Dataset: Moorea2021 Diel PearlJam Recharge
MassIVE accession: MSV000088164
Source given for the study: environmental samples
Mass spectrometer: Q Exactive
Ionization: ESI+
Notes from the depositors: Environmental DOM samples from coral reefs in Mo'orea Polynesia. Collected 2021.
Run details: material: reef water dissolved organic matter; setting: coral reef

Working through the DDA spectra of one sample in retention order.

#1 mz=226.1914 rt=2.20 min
strong (>30%): 226.1918 [C12H24N3O+ precursor] 100.1122 [C6H14N+]
medium (5-30%): 209.1651 [C12H21N2O+ loss of NH3] 117.1386 [C6H17N2+]
weak (<5%): 139.0866 [C7H11N2O+ loss of C5H13N] 87.0442 83.0856 [C6H11+] 208.0966 82.0654 [C5H8N+] 127.0867 [C6H11N2O+ loss of C6H13N] 110.0603 [C6H8NO+] 140.0339
Annotation: Likely formula C12H23N3O ([M+H]+, ion C12H24N3O+). (p = 0.87)

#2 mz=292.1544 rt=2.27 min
strong (>30%): 292.1548 [C16H22NO4+ precursor]
medium (5-30%): 274.1443 [C16H20NO3+ loss of H2O]
weak (<5%): 96.0808 [C6H10N+] 168.0661 [C8H10NO3+] 211.0603 84.0809 [C5H10N+] 228.1387 [C15H18NO+ loss of CH2O2 + H2O] 257.1004 257.0659 176.1427 [C12H18N+] 256.1341 [C16H18NO2+ loss of 2 H2O] 275.1399 192.0654 [C10H10NO3+] 274.1137
Annotation: Likely formula C16H21NO4 ([M+H]+, ion C16H22NO4+). (p = 0.86).
Candidates for C16H21NO4 [M+H]+, with the chance of each: O=C1CC2CC3C(=O)C4(O)N5CCCC13C4(C2)C(O)CC5 0.10 | none of these 0.90

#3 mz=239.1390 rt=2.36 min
strong (>30%): 239.1392 [C12H19N2O3+ precursor] 163.0755 [C10H11O2+ loss of C2H8N2O] 105.0335 [C7H5O+]
medium (5-30%): 221.1293 [C12H17N2O2+ loss of H2O] 165.1024 [C9H13N2O+ loss of C3H6O2] 221.0946 203.1183 [C12H15N2O+ loss of 2 H2O] 193.0984 177.1386 [C11H17N2+ loss of CH2O3] 175.1229 [C11H15N2+ loss of CH2O2 + H2O]
weak (<5%): 89.0598 194.0810 [C10H12NO3+ loss of C2H7N] 112.0757 [C6H10NO+] 194.1173 [C11H16NO2+ loss of CH3NO]
Annotation: Ion formula C12H19N2O3+; adduct and structure open. (p = 0.99)

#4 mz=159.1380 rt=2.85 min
strong (>30%): 81.0701 [C6H9+ loss of C3H10O2] 123.1169 [C9H15+ loss of 2 H2O] 141.1275 [C9H17O+ loss of H2O]
medium (5-30%): 95.0856 [C7H11+ loss of C2H8O2] 159.1381 [C9H19O2+ precursor] 128.9508 83.0857 [C6H11+ loss of C3H8O2] 85.0649 [C5H9O+ loss of C4H10O] 97.1013 [C7H13+ loss of C2H6O2] 114.0914 141.0911 123.0806
weak (<5%): 135.9455 97.0649 [C6H9O+ loss of C3H10O]
Annotation: Likely formula C9H18O2 ([M+H]+, ion C9H19O2+). (p = 0.88)

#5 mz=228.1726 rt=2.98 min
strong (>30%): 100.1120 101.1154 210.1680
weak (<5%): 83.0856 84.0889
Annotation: No annotation.

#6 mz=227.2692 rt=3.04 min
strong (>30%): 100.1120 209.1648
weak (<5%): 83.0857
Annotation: No confident match or formula.

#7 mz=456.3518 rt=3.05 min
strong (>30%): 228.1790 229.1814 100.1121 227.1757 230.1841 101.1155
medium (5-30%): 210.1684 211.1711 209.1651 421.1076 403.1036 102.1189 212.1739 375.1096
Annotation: No annotation.

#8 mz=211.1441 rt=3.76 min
strong (>30%): 99.0441 [C5H7O2+] 95.0492 [C6H7O+] 84.0809 [C5H10N+] 194.1176 [C11H16NO2+ loss of NH3] 166.1228 [C10H16NO+ loss of CH3NO] 153.0911 [C9H13O2+ loss of C2H6N2] 169.1224 [C10H17O2+ loss of CH2N2]
medium (5-30%): 109.0649 [C7H9O+] 135.0804 [C9H11O+ loss of C2H8N2O] 128.0705 [C6H10NO2+ loss of C5H9N] 151.1118 [C10H15O+ loss of CH4N2O] 149.0598 133.1013 [C10H13+ loss of CH6N2O2] 100.0757 [C5H10NO+]
Annotation: Ion formula C11H19N2O2+; adduct and structure open. (p = 0.99)
